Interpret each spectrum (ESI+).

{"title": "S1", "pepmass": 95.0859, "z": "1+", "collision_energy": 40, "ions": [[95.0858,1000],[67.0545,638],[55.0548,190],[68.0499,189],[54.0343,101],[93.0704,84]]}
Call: Ion formula C7H11+; adduct and structure open. Confidence 0.99. Elutes at 1513 s.
Annotated peaks: 55.0548 C4H7+ loss of C3H4; 67.0545 C5H7+ loss of C2H4; 95.0858 precursor

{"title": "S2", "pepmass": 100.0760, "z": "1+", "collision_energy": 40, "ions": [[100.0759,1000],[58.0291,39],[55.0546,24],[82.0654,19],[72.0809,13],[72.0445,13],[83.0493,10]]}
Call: Ion formula C5H10NO+; adduct and structure open. Confidence 0.99. Elutes at 1510 s.
Annotated peaks: 55.0546 C4H7+ loss of CH3NO; 58.0291 C2H4NO+ loss of C3H6; 72.0445 C3H6NO+ loss of C2H4; 72.0809 C4H10N+ loss of CO; 82.0654 C5H8N+ loss of H2O; 83.0493 C5H7O+ loss of NH3; 100.0759 precursor

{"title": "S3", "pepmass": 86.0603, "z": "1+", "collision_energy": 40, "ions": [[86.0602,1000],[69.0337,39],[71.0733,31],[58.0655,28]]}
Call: C4H8NO+; most likely C4H7NO as [M+H]+. No structure assigned. Confidence 0.97. Elutes at 1510 s.
Annotated peaks: 58.0655 C3H8N+ loss of CO; 69.0337 C4H5O+ loss of NH3; 86.0602 precursor

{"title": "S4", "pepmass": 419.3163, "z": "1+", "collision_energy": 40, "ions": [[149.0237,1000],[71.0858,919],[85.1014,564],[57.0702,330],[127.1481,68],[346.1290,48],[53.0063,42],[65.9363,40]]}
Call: Ion formula C26H43O4+; adduct and structure open. Likely class: Benzene and substituted derivatives. Confidence 1.00. Elutes at 1508 s.
Annotated peaks: 57.0702 C4H9+; 71.0858 C5H11+; 85.1014 C6H13+; 127.1481 C9H19+; 149.0237 C8H5O3+

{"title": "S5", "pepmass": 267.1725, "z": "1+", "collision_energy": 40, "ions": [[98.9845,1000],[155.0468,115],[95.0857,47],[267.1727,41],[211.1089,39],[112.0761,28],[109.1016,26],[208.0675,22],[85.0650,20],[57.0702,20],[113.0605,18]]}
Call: C12H27O4P, seen as [M+H]+; assigned to Tributyl phosphate, CCCCOP(=O)(OCCCC)OCCCC. Likely class: Organic phosphoric acids and derivatives. Confidence 0.90. Elutes at 1512 s.
Possible structures for C12H27O4P [M+H]+ (probability): Tributyl phosphate, CCCCOP(=O)(OCCCC)OCCCC (0.90); other (0.10)
Annotated peaks: 95.0857 C7H11+ loss of C5H17O4P; 98.9845 H4O4P+ loss of C12H24; 155.0468 C4H12O4P+ loss of C8H16; 267.1727 precursor

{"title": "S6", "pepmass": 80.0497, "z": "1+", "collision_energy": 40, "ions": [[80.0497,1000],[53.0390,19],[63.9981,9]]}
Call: Ion formula C5H6N+; adduct and structure open. Confidence 0.99. Elutes at 1509 s.
Annotated peaks: 53.0390 C4H5+ loss of HCN; 80.0497 precursor

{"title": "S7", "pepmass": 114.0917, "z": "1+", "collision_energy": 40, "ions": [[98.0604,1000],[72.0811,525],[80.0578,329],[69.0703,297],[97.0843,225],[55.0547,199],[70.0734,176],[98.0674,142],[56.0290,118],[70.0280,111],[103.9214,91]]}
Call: C6H12NO+; most likely C6H11NO as [M+H]+. No structure assigned. Confidence 0.98. Elutes at 1508 s.
Possible structures (probability): Caprolactam, OC1=NCCCCC1 as [M+H]+ (0.28); beta-Homovaline, CC(C)C(N)CC(=O)O as [M+H-H2O]+ (0.07); other (0.65)
Annotated peaks: 55.0547 C4H7+ loss of C2H5NO; 69.0703 C5H9+ loss of CH3NO; 70.0280 C3H4NO+ loss of C3H8; 72.0811 C4H10N+ loss of C2H2O; 98.0604 C5H8NO+ loss of CH4

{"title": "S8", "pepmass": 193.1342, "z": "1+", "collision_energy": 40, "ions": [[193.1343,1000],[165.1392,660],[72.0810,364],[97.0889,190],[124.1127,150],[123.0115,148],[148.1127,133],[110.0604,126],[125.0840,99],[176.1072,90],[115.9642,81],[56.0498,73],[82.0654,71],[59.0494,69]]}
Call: Ion formula C11H17N2O+; adduct and structure open. Confidence 0.94. Elutes at 1509 s.
Annotated peaks: 56.0498 C3H6N+ loss of C8H11NO; 59.0494 C3H7O+ loss of C8H10N2; 72.0810 C4H10N+ loss of C7H7NO; 82.0654 C5H8N+ loss of C6H9NO; 110.0604 C6H8NO+ loss of C5H9N; 124.1127 C8H14N+ loss of C3H3NO; 148.1127 C10H14N+ loss of CH3NO; 165.1392 C10H17N2+ loss of CO; 176.1072 C11H14NO+ loss of NH3; 193.1343 precursor

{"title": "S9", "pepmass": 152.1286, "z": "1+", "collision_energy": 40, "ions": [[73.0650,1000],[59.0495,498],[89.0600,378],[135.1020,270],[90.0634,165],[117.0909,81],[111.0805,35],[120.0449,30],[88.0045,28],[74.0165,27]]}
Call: C6H18NO3+; most likely C6H14O3 as [M+NH4]+. No structure assigned. Confidence 0.96. Elutes at 1511 s.
Possible structures for C6H14O3 [M+NH4]+ (probability): 2-(2-Ethoxyethoxy)ethanol, CCOCCOCCO (0.60); other (0.40)
Annotated peaks: 59.0495 C3H7O+ loss of C3H11NO2; 73.0650 C4H9O+ loss of C2H9NO2; 89.0600 C4H9O2+ loss of C2H9NO; 117.0909 C6H13O2+ loss of H2O + NH3; 135.1020 C6H15O3+ loss of NH3

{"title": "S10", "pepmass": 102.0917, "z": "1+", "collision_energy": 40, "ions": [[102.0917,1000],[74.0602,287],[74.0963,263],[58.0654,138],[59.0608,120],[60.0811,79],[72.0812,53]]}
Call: Ion formula C5H12NO+; adduct and structure open. Confidence 0.94. Elutes at 1509 s.
Annotated peaks: 58.0654 C3H8N+ loss of C2H4O; 60.0811 C3H10N+ loss of C2H2O; 72.0812 C4H10N+ loss of CH2O; 74.0602 C3H8NO+ loss of C2H4; 74.0963 C4H12N+ loss of CO; 102.0917 precursor

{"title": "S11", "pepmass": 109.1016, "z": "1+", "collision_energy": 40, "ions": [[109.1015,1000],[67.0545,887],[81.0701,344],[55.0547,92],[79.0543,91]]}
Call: Ion formula C8H13+; adduct and structure open. Confidence 1.00. Elutes at 1512 s.
Annotated peaks: 55.0547 C4H7+ loss of C4H6; 67.0545 C5H7+ loss of C3H6; 79.0543 C6H7+ loss of C2H6; 81.0701 C6H9+ loss of C2H4; 109.1015 precursor

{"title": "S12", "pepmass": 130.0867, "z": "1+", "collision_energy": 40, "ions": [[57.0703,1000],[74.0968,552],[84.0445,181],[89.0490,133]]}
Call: C6H12NO2+; most likely C6H11NO2 as [M+H]+. No structure assigned. Confidence 0.95. Elutes at 1511 s.
Possible structures for C6H11NO2 [M+H]+ (probability): Pipecolic acid, O=C(O)C1CCCCN1 (0.38); N-(2-methylpropyl)-2-oxoacetamide, CC(C)CNC(=O)C=O (0.04); other (0.58)
Annotated peaks: 57.0703 C4H9+ loss of C2H3NO2; 74.0968 C4H12N+ loss of C2O2; 84.0445 C4H6NO+ loss of C2H6O

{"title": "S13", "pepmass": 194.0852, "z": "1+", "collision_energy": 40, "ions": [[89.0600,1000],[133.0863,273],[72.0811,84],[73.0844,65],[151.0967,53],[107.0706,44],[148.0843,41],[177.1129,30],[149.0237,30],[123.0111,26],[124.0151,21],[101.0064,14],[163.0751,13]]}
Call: Ion formula C7H16NO3S+; adduct and structure open. Confidence 0.90. Elutes at 1510 s.
Annotated peaks: 72.0811 C4H10N+ loss of C3H6O3S; 89.0600 C4H9O2+ loss of C3H7NOS; 107.0706 C4H11O3+ loss of C3H5NS; 133.0863 C6H13O3+ loss of CH3NS

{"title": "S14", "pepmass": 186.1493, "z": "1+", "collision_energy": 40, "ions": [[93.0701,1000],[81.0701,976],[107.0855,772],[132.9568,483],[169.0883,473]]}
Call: Ion formula C10H20NO2+; adduct and structure open. Confidence 1.00. Elutes at 1512 s.
Annotated peaks: 81.0701 C6H9+ loss of C4H11NO2; 93.0701 C7H9+ loss of C3H11NO2; 107.0855 C8H11+ loss of C2H9NO2

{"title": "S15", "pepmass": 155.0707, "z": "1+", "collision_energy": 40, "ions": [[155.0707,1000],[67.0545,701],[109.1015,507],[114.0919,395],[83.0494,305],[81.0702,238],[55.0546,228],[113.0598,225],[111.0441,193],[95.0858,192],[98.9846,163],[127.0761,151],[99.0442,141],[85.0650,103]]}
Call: Ion formula C8H11O3+; adduct and structure open. May be an in-source fragment. Confidence 0.99. Elutes at 1513 s.
Annotated peaks: 55.0546 C4H7+ loss of C4H4O3; 67.0545 C5H7+ loss of C3H4O3; 81.0702 C6H9+ loss of C2H2O3; 83.0494 C5H7O+ loss of C3H4O2; 85.0650 C5H9O+ loss of C3H2O2; 99.0442 C5H7O2+ loss of C3H4O; 111.0441 C6H7O2+ loss of C2H4O; 113.0598 C6H9O2+ loss of C2H2O; 127.0761 C7H11O2+ loss of CO; 155.0707 precursor

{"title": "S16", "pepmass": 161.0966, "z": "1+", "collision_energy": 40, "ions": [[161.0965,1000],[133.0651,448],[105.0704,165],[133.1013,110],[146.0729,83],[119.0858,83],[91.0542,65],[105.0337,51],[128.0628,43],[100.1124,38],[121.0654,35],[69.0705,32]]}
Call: Ion formula C11H13O+; adduct and structure open. Confidence 1.00. Elutes at 1507 s.
Annotated peaks: 69.0705 C5H9+ loss of C6H4O; 91.0542 C7H7+ loss of C4H6O; 105.0337 C7H5O+ loss of C4H8; 105.0704 C8H9+ loss of C3H4O; 119.0858 C9H11+ loss of C2H2O; 121.0654 C8H9O+ loss of C3H4; 133.0651 C9H9O+ loss of C2H4; 133.1013 C10H13+ loss of CO; 146.0729 C10H10O+•; 161.0965 precursor

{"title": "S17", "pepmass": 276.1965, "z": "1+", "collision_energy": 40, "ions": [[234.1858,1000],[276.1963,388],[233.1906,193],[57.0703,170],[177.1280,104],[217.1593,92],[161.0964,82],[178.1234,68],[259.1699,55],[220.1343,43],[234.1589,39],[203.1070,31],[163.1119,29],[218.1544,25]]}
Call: Ion formula C17H26NO2+; adduct and structure open. Confidence 0.93. Elutes at 1510 s.
Annotated peaks: 57.0703 C4H9+; 161.0964 C11H13O+ loss of C6H13NO; 177.1280 C12H17O+ loss of C5H9NO; 178.1234 C11H16NO+ loss of C6H10O; 217.1593 C15H21O+ loss of C2H5NO; 220.1343 C13H18NO2+ loss of C4H8; 233.1906 C16H25O+ loss of HNCO; 234.1858 C15H24NO+ loss of C2H2O; 259.1699 C17H23O2+ loss of NH3; 276.1963 precursor

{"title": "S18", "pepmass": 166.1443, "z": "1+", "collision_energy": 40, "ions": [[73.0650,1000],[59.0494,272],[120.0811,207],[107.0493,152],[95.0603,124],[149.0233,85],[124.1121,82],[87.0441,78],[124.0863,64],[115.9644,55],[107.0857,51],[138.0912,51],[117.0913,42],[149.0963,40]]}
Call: C7H20NO3+; most likely C7H16O3 as [M+NH4]+. No structure assigned. Likely class: Organooxygen compounds. Confidence 0.93. Elutes at 1508 s.
Possible structures for C7H16O3 [M+NH4]+ (probability): 1-(1-methoxypropan-2-yloxy)propan-2-ol, COCC(C)OCC(C)O (0.14); 1-(2-methoxypropoxy)propan-2-ol, COC(C)COCC(C)O (0.04); 2-(1-methoxypropan-2-yloxy)propan-1-ol, COCC(C)OC(C)CO (0.04); 1-ethoxy-2-(2-methoxyethoxy)ethane, CCOCCOCCOC (0.03); other (0.75)
Annotated peaks: 59.0494 C3H7O+ loss of C4H13NO2; 73.0650 C4H9O+ loss of C3H11NO2; 87.0441 C4H7O2+ loss of C3H13NO; 117.0913 C6H13O2+ loss of CH7NO

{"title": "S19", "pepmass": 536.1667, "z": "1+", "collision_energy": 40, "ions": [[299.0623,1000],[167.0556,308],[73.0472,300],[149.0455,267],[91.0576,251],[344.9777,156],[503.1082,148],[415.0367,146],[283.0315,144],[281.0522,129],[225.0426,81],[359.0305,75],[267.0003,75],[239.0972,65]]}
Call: Unassigned. Elutes at 1509 s.

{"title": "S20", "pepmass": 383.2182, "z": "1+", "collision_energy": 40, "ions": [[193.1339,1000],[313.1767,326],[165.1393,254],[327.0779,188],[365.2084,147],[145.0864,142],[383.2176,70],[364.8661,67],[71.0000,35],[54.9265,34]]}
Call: Best formula C19H30N2O6 as [M+H]+; not identified further. Elutes at 1510 s.
Annotated peaks: 145.0864 C7H13O3+; 165.1393 C10H17N2+; 193.1339 C11H17N2O+ loss of C8H14O5; 313.1767 C15H25N2O5+ loss of C4H6O; 365.2084 C19H29N2O5+ loss of H2O; 383.2176 precursor

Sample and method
Acquired on: Thermo Q Exactive HF-X Orbitrap
Method: positive ion data-dependent MS/MS
Run type: pooled QC
Sample: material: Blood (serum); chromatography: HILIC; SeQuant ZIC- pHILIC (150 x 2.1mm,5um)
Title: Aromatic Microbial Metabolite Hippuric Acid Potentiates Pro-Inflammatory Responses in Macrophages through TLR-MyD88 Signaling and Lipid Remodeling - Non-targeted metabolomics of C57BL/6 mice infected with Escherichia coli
